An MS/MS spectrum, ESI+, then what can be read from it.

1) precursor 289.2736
mz=89.060, intensity=27.8
mz=107.071, intensity=100.0, id=C4H11O3+ loss of C13H26
mz=108.071, intensity=18.9
mz=119.056, intensity=17.2
mz=127.148, intensity=8.2, id=C9H19+ loss of C8H18O3
mz=135.083, intensity=8.5
mz=219.108, intensity=7.1
Identity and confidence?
Ion C17H37O3+, likely [M+H]+ of C17H36O3; structure open. (p = 0.96). RT = 6.9 min.
Ranked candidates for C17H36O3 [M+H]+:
- 15% 2-(2-tridecoxyethoxy)ethanol, CCCCCCCCCCCCCOCCOCCO
- 85% none of these

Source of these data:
Source given for the study: environmental samples
MS platform: maXis
Sample: material: soil swab near human cadaver; setting: temperate forest facility; treatment: cadaver decomposition; method: reverse phase C18, positive ESI, maXis II
Dataset: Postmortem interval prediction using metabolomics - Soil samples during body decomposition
